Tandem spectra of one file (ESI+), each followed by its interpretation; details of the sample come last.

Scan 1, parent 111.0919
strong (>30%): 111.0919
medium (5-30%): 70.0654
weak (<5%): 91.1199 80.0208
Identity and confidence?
The ion is C6H11N2+. Confidence 0.99. It comes off at 4.2 min. Energy setting: 30.
Fragment ions: 111.0919 C6H11N2+ precursor; 70.0654 C4H8N+

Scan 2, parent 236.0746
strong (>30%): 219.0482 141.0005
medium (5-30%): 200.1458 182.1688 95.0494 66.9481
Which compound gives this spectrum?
Diphenylsulfone, O=S(=O)(c1ccccc1)c1ccccc1; C12H10O2S, [M+NH4]+. No standard was run. Confidence 0.95. It comes off at 4.2 min. Energy setting: 30.
Structure candidates for C12H10O2S [M+NH4]+, most likely first: Diphenylsulfone, O=S(=O)(c1ccccc1)c1ccccc1: 0.95; something else: 0.05
Fragment ions: 219.0482 C12H11O2S+; 141.0005 C6H5O2S+ (piece *S(=O)(=O)c1ccccc1); 95.0494 C6H7O+

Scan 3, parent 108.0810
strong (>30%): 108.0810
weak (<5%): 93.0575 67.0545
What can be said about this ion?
The ion is C7H10N+. Confidence 1.00. It comes off at 4.3 min. Energy setting: 30.
Fragment ions: 108.0810 C7H10N+ precursor; 93.0575 C6H7N+•; 67.0545 C5H7+

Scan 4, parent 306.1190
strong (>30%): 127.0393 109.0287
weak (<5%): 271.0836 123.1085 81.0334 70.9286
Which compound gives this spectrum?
The ion is C12H20NO8+. Confidence 1.00. It comes off at 4.3 min. Energy setting: 30.
Fragment ions: 127.0393 C6H7O3+; 109.0287 C6H5O2+

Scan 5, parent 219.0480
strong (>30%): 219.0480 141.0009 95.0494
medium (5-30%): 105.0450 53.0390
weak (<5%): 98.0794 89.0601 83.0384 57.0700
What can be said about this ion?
The ion is C12H11O2S+. Likely class: Benzene and substituted derivatives. Confidence 1.00. It comes off at 4.3 min. Energy setting: 30.
Fragment ions: 219.0480 C12H11O2S+ precursor; 141.0009 C6H5O2S+; 95.0494 C6H7O+; 53.0390 C4H5+

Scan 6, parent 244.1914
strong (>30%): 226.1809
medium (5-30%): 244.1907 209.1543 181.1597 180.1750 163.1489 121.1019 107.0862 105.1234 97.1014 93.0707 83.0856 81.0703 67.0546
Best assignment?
C13H26NO3+; most likely C13H25NO3 as [M+H]+. No structure assigned. Confidence 0.95. It comes off at 4.3 min. Energy setting: 30.
Structure candidates for C13H25NO3 [M+H]+, most likely first: 12-formamidododecanoic acid, O=CNCCCCCCCCCCCC(=O)O: 0.16; N-Undecanoylglycine, CCCCCCCCCCC(=O)NCC(=O)O: 0.09; 13-amino-13-oxotridecanoic acid, NC(=O)CCCCCCCCCCCC(=O)O (in silico): 0.03; something else: 0.72
Fragment ions: 244.1907 C13H26NO3+ precursor; 226.1809 C13H24NO2+; 209.1543 C13H21O2+; 181.1597 C12H21O+; 180.1750 C12H22N+; 163.1489 C12H19+; 121.1019 C9H13+; 107.0862 C8H11+; 97.1014 C7H13+; 93.0707 C7H9+; 83.0856 C6H11+; 81.0703 C6H9+; 67.0546 C5H7+

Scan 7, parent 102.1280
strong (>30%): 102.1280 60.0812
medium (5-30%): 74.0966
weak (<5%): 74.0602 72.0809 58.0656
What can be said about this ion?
The ion is C6H16N+. Likely class: Organonitrogen compounds. Confidence 1.00. It comes off at 4.3 min. Energy setting: 30.
Fragment ions: 102.1280 C6H16N+ precursor; 74.0966 C4H12N+; 60.0812 C3H10N+; 58.0656 C3H8N+

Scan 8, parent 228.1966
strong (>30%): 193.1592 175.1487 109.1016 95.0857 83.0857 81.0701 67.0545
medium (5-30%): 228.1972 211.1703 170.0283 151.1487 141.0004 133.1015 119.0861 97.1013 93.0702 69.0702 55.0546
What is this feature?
The ion is C13H26NO2+. Confidence 1.00. It comes off at 4.3 min. Energy setting: 30.
Fragment ions: 228.1972 C13H26NO2+ precursor; 211.1703 C13H23O2+; 193.1592 C13H21O+; 175.1487 C13H19+; 151.1487 C11H19+; 133.1015 C10H13+; 119.0861 C9H11+; 109.1016 C8H13+; 97.1013 C7H13+; 95.0857 C7H11+; 93.0702 C7H9+; 83.0857 C6H11+; 81.0701 C6H9+; 69.0702 C5H9+; 67.0545 C5H7+; 55.0546 C4H7+

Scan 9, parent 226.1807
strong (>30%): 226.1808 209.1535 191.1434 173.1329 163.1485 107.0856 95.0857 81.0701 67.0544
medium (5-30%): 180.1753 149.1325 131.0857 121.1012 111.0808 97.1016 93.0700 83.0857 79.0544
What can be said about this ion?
The ion is C13H24NO2+. Confidence 0.99. It comes off at 4.3 min. Energy setting: 30.
Fragment ions: 226.1808 C13H24NO2+ precursor; 209.1535 C13H21O2+; 191.1434 C13H19O+; 180.1753 C12H22N+; 173.1329 C13H17+; 163.1485 C12H19+; 149.1325 C11H17+; 131.0857 C10H11+; 121.1012 C9H13+; 111.0808 C7H11O+; 107.0856 C8H11+; 97.1016 C7H13+; 95.0857 C7H11+; 93.0700 C7H9+; 83.0857 C6H11+; 81.0701 C6H9+; 79.0544 C6H7+; 67.0544 C5H7+

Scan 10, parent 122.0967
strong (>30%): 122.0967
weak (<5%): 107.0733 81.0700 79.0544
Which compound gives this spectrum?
The ion is C8H12N+. Confidence 1.00. It comes off at 4.3 min. Energy setting: 30.
Fragment ions: 122.0967 C8H12N+ precursor; 107.0733 C7H9N+•; 81.0700 C6H9+; 79.0544 C6H7+

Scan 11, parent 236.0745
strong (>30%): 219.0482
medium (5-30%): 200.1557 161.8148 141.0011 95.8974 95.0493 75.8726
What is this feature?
Diphenylsulfone, O=S(=O)(c1ccccc1)c1ccccc1; C12H10O2S, [M+NH4]+. No standard was run. Confidence 0.94. It comes off at 4.3 min. Energy setting: 30.
Structure candidates for C12H10O2S [M+NH4]+, most likely first: Diphenylsulfone, O=S(=O)(c1ccccc1)c1ccccc1: 0.94; something else: 0.06
Fragment ions: 219.0482 C12H11O2S+; 141.0011 C6H5O2S+ (piece *S(=O)(=O)c1ccccc1); 95.0493 C6H7O+

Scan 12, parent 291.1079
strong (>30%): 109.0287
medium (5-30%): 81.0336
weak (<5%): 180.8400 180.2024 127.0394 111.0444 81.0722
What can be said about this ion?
C12H19O8+; most likely C12H18O8 as [M+H]+. No structure assigned. Confidence 0.96. It comes off at 4.3 min. Energy setting: 30.
Structure candidates for C12H18O8 [M+H]+, most likely first: O=Cc1ccc(COCC(O)C(O)C(O)C(O)CO)o1: 0.48; something else: 0.52
Fragment ions: 109.0287 C6H5O2+; 81.0336 C5H5O+

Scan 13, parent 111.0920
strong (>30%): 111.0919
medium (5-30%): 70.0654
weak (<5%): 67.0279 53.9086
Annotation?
The ion is C6H11N2+. Confidence 0.99. It comes off at 4.3 min. Energy setting: 30.
Fragment ions: 111.0919 C6H11N2+ precursor; 70.0654 C4H8N+

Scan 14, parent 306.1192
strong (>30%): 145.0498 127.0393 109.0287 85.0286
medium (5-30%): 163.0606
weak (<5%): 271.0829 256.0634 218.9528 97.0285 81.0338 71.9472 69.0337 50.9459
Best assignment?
Level 3: related to the [M+NH4]+ ion of 2-Hydroxy-4-(2-hydroxyethyl)phenyl-beta-D-glucopyranoside, OCCc1ccc(OC2OC(CO)C(O)C(O)C2O)c(O)c1, with -C2H4 (-28.0313 Da). Likely C12H16O8, observed as [M+NH4]+. Treat the relationship as a lead only. It comes off at 4.3 min. Energy setting: 30.
Fragment ions: 145.0498 C6H9O4+; 127.0393 C6H7O3+; 109.0287 C6H5O2+; 97.0285 C5H5O2+; 85.0286 C4H5O2+; 81.0338 C5H5O+; 69.0337 C4H5O+

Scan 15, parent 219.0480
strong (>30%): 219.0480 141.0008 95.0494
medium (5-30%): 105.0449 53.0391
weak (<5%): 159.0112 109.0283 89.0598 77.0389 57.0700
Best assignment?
The ion is C12H11O2S+. Likely class: Benzene and substituted derivatives. Confidence 1.00. It comes off at 4.3 min. Energy setting: 30.
Fragment ions: 219.0480 C12H11O2S+ precursor; 141.0008 C6H5O2S+; 95.0494 C6H7O+; 53.0391 C4H5+

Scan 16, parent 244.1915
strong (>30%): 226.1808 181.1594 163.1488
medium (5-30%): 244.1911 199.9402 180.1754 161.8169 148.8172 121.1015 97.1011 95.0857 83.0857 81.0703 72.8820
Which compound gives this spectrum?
C13H26NO3+; most likely C13H25NO3 as [M+H]+. No structure assigned. Confidence 0.95. It comes off at 4.3 min. Energy setting: 30.
Structure candidates for C13H25NO3 [M+H]+, most likely first: 12-formamidododecanoic acid, O=CNCCCCCCCCCCCC(=O)O: 0.16; N-Undecanoylglycine, CCCCCCCCCCC(=O)NCC(=O)O: 0.09; 13-amino-13-oxotridecanoic acid, NC(=O)CCCCCCCCCCCC(=O)O (in silico): 0.03; something else: 0.72
Fragment ions: 244.1911 C13H26NO3+ precursor; 226.1808 C13H24NO2+; 181.1594 C12H21O+; 180.1754 C12H22N+; 163.1488 C12H19+; 121.1015 C9H13+; 97.1011 C7H13+; 95.0857 C7H11+; 83.0857 C6H11+; 81.0703 C6H9+

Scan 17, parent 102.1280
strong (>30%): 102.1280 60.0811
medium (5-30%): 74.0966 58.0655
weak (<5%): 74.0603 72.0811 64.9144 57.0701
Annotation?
The ion is C6H16N+. Confidence 1.00. It comes off at 4.3 min. Energy setting: 30.
Fragment ions: 102.1280 C6H16N+ precursor; 74.0966 C4H12N+; 60.0811 C3H10N+; 58.0655 C3H8N+

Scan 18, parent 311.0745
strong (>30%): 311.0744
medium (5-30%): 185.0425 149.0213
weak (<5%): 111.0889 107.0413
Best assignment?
C12H16NaO8+; most likely C12H16O8 as [M+Na]+. No structure assigned. Confidence 0.90. It comes off at 4.3 min. Energy setting: 30.
Structure candidates for C12H16O8 [M+Na]+, most likely first: Cc1occc(=O)c1OC1OC(CO)C(O)C(O)C1O: 0.40; Glucosylisomaltol, CC(=O)c1occc1OC1OC(CO)C(O)C(O)C1O: 0.07; something else: 0.53
Fragment ions: 311.0744 C12H16NaO8+ precursor; 185.0425 C6H10NaO5+; 149.0213 C6H6NaO3+

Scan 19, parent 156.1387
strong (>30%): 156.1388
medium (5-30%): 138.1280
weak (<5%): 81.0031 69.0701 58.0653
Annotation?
The ion is C9H18NO+. Confidence 0.98. It comes off at 4.3 min. Energy setting: 30.
Structure candidates for C9H17NO [M+H]+, most likely first: 4-ethenyl-2,5-dimethylpiperidin-4-ol, C=CC1(O)CC(C)NCC1C: 0.14; 8a-methyl-2,3,5,6,7,8-hexahydro-1H-indolizin-8-ol, CC12CCCN1CCCC2O: 0.05; 2,3,4,6,7,8,9,9a-octahydro-1H-quinolizin-1-ol, OC1CCCN2CCCCC12: 0.04; something else: 0.77
Fragment ions: 156.1388 C9H18NO+ precursor; 138.1280 C9H16N+; 69.0701 C5H9+; 58.0653 C3H8N+

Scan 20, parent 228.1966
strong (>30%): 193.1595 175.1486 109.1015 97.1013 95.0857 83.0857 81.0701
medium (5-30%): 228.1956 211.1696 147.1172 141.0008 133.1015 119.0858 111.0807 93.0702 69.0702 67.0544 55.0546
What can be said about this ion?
The ion is C13H26NO2+. Confidence 1.00. It comes off at 4.3 min. Energy setting: 30.
Fragment ions: 228.1956 C13H26NO2+ precursor; 211.1696 C13H23O2+; 193.1595 C13H21O+; 175.1486 C13H19+; 147.1172 C11H15+; 133.1015 C10H13+; 119.0858 C9H11+; 111.0807 C7H11O+; 109.1015 C8H13+; 97.1013 C7H13+; 95.0857 C7H11+; 93.0702 C7H9+; 83.0857 C6H11+; 81.0701 C6H9+; 69.0702 C5H9+; 67.0544 C5H7+; 55.0546 C4H7+

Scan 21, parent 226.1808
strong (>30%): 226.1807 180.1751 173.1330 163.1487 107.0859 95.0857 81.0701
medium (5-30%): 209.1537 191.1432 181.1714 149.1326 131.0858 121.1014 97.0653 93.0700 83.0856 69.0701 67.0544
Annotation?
The ion is C13H24NO2+. Confidence 1.00. It comes off at 4.3 min. Energy setting: 30.
Fragment ions: 226.1807 C13H24NO2+ precursor; 209.1537 C13H21O2+; 191.1432 C13H19O+; 180.1751 C12H22N+; 173.1330 C13H17+; 163.1487 C12H19+; 149.1326 C11H17+; 131.0858 C10H11+; 121.1014 C9H13+; 107.0859 C8H11+; 97.0653 C6H9O+; 95.0857 C7H11+; 93.0700 C7H9+; 83.0856 C6H11+; 81.0701 C6H9+; 69.0701 C5H9+; 67.0544 C5H7+

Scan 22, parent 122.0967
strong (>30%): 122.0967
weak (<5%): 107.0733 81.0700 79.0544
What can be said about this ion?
The ion is C8H12N+. Confidence 1.00. It comes off at 4.4 min. Energy setting: 30.
Fragment ions: 122.0967 C8H12N+ precursor; 107.0733 C7H9N+•; 81.0700 C6H9+; 79.0544 C6H7+

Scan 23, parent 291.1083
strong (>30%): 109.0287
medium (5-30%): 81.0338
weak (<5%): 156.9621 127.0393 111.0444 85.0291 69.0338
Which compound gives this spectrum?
C12H19O8+; most likely C12H18O8 as [M+H]+. No structure assigned. Confidence 0.96. It comes off at 4.4 min. Energy setting: 30.
Structure candidates for C12H18O8 [M+H]+, most likely first: O=Cc1ccc(COCC(O)C(O)C(O)C(O)CO)o1: 0.48; something else: 0.52
Fragment ions: 111.0444 C6H7O2+; 109.0287 C6H5O2+; 81.0338 C5H5O+

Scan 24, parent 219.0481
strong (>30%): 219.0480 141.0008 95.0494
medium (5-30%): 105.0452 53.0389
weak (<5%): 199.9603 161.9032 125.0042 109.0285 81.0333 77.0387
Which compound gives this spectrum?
C12H11O2S+; most likely C12H10O2S as [M+H]+. No structure assigned. Confidence 1.00. It comes off at 4.4 min. Energy setting: 30.
Structure candidates for C12H10O2S [M+H]+, most likely first: Diphenylsulfone, O=S(=O)(c1ccccc1)c1ccccc1: 0.45; something else: 0.55
Fragment ions: 219.0480 C12H11O2S+ precursor; 141.0008 C6H5O2S+; 95.0494 C6H7O+; 53.0389 C4H5+

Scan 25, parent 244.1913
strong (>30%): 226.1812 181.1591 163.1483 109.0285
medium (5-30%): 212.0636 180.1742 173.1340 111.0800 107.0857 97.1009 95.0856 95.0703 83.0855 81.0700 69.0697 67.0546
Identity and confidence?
C13H26NO3+; most likely C13H25NO3 as [M+H]+. No structure assigned. Likely class: Fatty Acyls. Confidence 0.94. It comes off at 4.4 min. Energy setting: 30.
Structure candidates for C13H25NO3 [M+H]+, most likely first: 12-formamidododecanoic acid, O=CNCCCCCCCCCCCC(=O)O: 0.16; N-Undecanoylglycine, CCCCCCCCCCC(=O)NCC(=O)O: 0.09; 13-amino-13-oxotridecanoic acid, NC(=O)CCCCCCCCCCCC(=O)O (in silico): 0.03; something else: 0.72
Fragment ions: 226.1812 C13H24NO2+; 181.1591 C12H21O+; 180.1742 C12H22N+; 163.1483 C12H19+; 111.0800 C7H11O+; 109.0285 C6H5O2+; 107.0857 C8H11+; 97.1009 C7H13+; 95.0856 C7H11+; 83.0855 C6H11+; 81.0700 C6H9+; 69.0697 C5H9+; 67.0546 C5H7+

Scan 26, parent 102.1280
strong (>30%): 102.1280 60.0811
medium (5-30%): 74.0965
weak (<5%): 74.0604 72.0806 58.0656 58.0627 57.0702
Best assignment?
The ion is C6H16N+. Likely class: Organonitrogen compounds. Confidence 1.00. It comes off at 4.4 min. Energy setting: 30.
Fragment ions: 102.1280 C6H16N+ precursor; 74.0965 C4H12N+; 60.0811 C3H10N+; 58.0656 C3H8N+

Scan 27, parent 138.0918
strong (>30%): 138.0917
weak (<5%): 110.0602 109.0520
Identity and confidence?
C8H12NO+; most likely C8H11NO as [M+H]+. No structure assigned. Confidence 0.97. It comes off at 4.4 min. Energy setting: 30.
Structure candidates for C8H11NO [M+H]+, most likely first: p-phenetidine, CCOc1ccc(N)cc1: 0.11; 4-(ethylamino)phenol, CCNc1ccc(O)cc1: 0.05; 2-(ethylamino)phenol, CCNc1ccccc1O: 0.03; something else: 0.81
Fragment ions: 138.0917 C8H12NO+ precursor; 110.0602 C6H8NO+; 109.0520 C6H7NO+•

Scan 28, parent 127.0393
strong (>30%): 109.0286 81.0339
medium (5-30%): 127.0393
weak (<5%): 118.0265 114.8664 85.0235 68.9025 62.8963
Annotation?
The ion is C6H7O3+. Confidence 1.00. It comes off at 4.4 min. Energy setting: 30.
Fragment ions: 127.0393 C6H7O3+ precursor; 109.0286 C6H5O2+; 81.0339 C5H5O+

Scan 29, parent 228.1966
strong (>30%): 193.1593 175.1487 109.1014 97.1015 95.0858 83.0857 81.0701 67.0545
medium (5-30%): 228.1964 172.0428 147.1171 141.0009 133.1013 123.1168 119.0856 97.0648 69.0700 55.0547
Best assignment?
The ion is C13H26NO2+. Confidence 1.00. It comes off at 4.4 min. Energy setting: 30.
Fragment ions: 228.1964 C13H26NO2+ precursor; 193.1593 C13H21O+; 175.1487 C13H19+; 147.1171 C11H15+; 133.1013 C10H13+; 123.1168 C9H15+; 119.0856 C9H11+; 109.1014 C8H13+; 97.1015 C7H13+; 97.0648 C6H9O+; 95.0858 C7H11+; 83.0857 C6H11+; 81.0701 C6H9+; 69.0700 C5H9+; 67.0545 C5H7+; 55.0547 C4H7+

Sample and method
Organism or sample type: Homo sapiens
Mass spectrometer: Thermo Q Exactive Plus Orbitrap
Study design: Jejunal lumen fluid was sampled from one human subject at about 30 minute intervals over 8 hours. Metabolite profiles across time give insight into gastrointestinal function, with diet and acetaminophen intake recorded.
Sample: time: time point 2; method: HILIC, positive mode; material: jejunum lumen supernatant; factor: Time point 2
Title: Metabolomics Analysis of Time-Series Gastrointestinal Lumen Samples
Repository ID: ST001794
